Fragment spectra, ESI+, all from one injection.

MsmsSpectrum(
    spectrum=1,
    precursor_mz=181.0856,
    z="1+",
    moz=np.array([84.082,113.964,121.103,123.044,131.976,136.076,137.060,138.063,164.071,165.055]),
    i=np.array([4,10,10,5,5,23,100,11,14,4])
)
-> C10H13O3+; most likely C10H12O3 as [M+H]+. No structure assigned. Class: Phenols. Estimated probability 0.91. Observed at 2.3 min.
Assigned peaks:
123.044 C7H7O2+ (loss of C3H6O)
137.060 C8H9O2+ (loss of C2H4O)
165.055 C9H9O3+ (loss of CH4)

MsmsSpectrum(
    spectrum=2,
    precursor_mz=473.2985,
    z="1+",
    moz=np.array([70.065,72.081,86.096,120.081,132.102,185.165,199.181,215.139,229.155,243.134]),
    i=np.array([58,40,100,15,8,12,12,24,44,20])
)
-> Composition C22H41N4O7+; not identified further. Estimated probability 0.92. Observed at 2.7 min.
Assigned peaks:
70.065 C4H8N+
72.081 C4H10N+
86.096 C5H12N+
120.081 C8H10N+
132.102 C6H14NO2+
185.165 C10H21N2O+
199.181 C11H23N2O+
215.139 C10H19N2O3+
229.155 C11H21N2O3+
243.134 C11H19N2O4+

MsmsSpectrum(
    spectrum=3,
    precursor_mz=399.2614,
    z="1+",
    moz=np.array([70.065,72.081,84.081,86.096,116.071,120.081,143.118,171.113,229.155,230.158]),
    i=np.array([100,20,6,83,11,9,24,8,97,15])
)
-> C19H35N4O5+; most likely C19H34N4O5 as [M+H]+. No structure assigned. Class: Polypeptides. Estimated probability 0.98. Observed at 2.5 min.
Assigned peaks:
70.065 C4H8N+
72.081 C4H10N+
84.081 C5H10N+
86.096 C5H12N+
116.071 C5H10NO2+
120.081 C8H10N+
143.118 C7H15N2O+
171.113 C8H15N2O2+
229.155 C11H21N2O3+
Possible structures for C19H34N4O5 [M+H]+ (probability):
7% CCC(C)C(NC(=O)CN)C(=O)NC(C(=O)N1CCCC1C(=O)O)C(C)CC (in silico)
6% CCC(C)C(NC(=O)CN)C(=O)NC(CC(C)C)C(=O)N1CCCC1C(=O)O (in silico)
87% something else

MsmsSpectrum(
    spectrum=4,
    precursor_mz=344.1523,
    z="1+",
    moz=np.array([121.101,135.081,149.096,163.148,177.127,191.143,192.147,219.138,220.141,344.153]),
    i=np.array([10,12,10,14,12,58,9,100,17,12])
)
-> Composition C16H26NO5S+; not identified further. Estimated probability 0.92. Observed at 3.0 min.
Assigned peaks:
121.101 C9H13+
135.081 C9H11O+
149.096 C10H13O+
163.148 C12H19+
177.127 C12H17O+
191.143 C13H19O+
219.138 C14H19O2+
344.153 C16H26NO5S+ (precursor)

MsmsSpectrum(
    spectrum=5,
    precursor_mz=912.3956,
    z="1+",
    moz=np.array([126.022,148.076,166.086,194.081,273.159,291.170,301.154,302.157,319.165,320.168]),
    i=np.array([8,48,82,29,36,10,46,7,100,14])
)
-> Unknown. Observed at 3.1 min.

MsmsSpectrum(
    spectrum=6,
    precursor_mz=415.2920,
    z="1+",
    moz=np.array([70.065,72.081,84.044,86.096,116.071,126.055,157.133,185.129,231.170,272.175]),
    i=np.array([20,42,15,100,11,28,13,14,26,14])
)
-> C20H39N4O5+; most likely C20H38N4O5 as [M+H]+. No structure assigned. Class: Polypeptides. Estimated probability 0.94. Observed at 2.6 min.
Assigned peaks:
70.065 C4H8N+
72.081 C4H10N+
84.044 C4H6NO+
86.096 C5H12N+
116.071 C5H10NO2+
126.055 C6H8NO2+
157.133 C8H17N2O+
185.129 C9H17N2O2+
231.170 C11H23N2O3+

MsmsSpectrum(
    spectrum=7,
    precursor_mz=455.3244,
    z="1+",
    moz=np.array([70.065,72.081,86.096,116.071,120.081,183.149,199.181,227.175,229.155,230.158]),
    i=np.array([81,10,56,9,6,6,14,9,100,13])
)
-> Composition C23H43N4O5+; not identified further. Class: Polypeptides. Estimated probability 1.00. Observed at 2.8 min.
Assigned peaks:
70.065 C4H8N+
72.081 C4H10N+
86.096 C5H12N+
116.071 C5H10NO2+
120.081 C8H10N+
183.149 C10H19N2O+
199.181 C11H23N2O+
227.175 C12H23N2O2+
229.155 C11H21N2O3+

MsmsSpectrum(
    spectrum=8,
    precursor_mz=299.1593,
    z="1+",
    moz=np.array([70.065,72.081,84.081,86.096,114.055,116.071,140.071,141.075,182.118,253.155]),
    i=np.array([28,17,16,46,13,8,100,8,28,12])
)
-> C14H23N2O5+; most likely C14H22N2O5 as [M+H]+. No structure assigned. Estimated probability 0.92. Observed at 2.6 min.
Assigned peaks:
70.065 C4H8N+
72.081 C4H10N+
84.081 C5H10N+
86.096 C5H12N+
114.055 C5H8NO2+
116.071 C5H10NO2+
140.071 C7H10NO2+
182.118 C10H16NO2+
253.155 C13H21N2O3+ (loss of CH2O2)

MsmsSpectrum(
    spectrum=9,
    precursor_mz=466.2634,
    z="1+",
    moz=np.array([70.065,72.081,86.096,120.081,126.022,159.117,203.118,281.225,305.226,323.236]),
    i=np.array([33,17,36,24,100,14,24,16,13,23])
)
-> Composition C25H40NO5S+; not identified further. Class: Steroids and steroid derivatives. Estimated probability 0.99. Observed at 2.9 min.
Assigned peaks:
70.065 C4H8N+
72.081 C4H10N+
86.096 C5H12N+
120.081 C8H10N+
126.022 C2H8NO3S+
159.117 C12H15+
281.225 C21H29+
305.226 C23H29+
323.236 C23H31O+

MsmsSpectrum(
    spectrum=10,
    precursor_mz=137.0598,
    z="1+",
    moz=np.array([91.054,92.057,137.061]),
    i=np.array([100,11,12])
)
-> C8H9O2+; most likely C8H8O2 as [M+H]+. No structure assigned. Estimated probability 0.84. Observed at 2.7 min.
Assigned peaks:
91.054 C7H7+ (loss of CH2O2)
137.061 C8H9O2+ (precursor)
Possible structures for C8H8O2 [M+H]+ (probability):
18% Phenylacetic acid, O=C(O)Cc1ccccc1
82% something else

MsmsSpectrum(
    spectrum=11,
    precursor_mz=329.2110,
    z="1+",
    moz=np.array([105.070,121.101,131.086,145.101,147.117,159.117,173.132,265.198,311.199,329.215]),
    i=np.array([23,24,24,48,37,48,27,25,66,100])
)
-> Formula only (level 4): ion C21H29O3+; adduct uncertain. Observed at 2.9 min.
Assigned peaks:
105.070 C8H9+
121.101 C9H13+
131.086 C10H11+
145.101 C11H13+
147.117 C11H15+
159.117 C12H15+
173.132 C13H17+
311.199 C21H27O2+ (loss of H2O)
329.215 C21H29O3+ (precursor)

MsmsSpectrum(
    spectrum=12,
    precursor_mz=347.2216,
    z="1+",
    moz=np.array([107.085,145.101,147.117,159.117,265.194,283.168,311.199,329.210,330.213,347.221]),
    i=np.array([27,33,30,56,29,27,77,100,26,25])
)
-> Composition C21H31O4+; not identified further. Class: Steroids and steroid derivatives. Estimated probability 1.00. Observed at 2.9 min.
Assigned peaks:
107.085 C8H11+
145.101 C11H13+
147.117 C11H15+
159.117 C12H15+
265.194 C20H25+ (loss of CH6O4)
283.168 C19H23O2+ (loss of C2H8O2)
311.199 C21H27O2+ (loss of 2 H2O)
329.210 C21H29O3+ (loss of H2O)
347.221 C21H31O4+ (precursor)
Possible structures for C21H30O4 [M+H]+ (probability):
22% CC12CCC(O)CC1=CCC1C2CCC2(C)C1CC1OC12C(=O)CO
6% CC1OC(=O)C23CCC4C(CC=C5CC(O)CCC54C)C2(O)CCC13
72% something else

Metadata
Source: Mus musculus
MS platform: Q-Exactive
Preparation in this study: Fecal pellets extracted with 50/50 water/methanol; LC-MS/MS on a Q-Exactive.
This injection: cage: 3; extract: 50/50 water/methanol; latitude and longitude as deposited: 32.84 N, 117.26 W; treatment: room air control; dose: 8 weeks; material: feces; time: collection 15; setting: On counter; medium: high-fat diet; genotype: LDLR knockout
Title: Mouse Fecal Metabolites
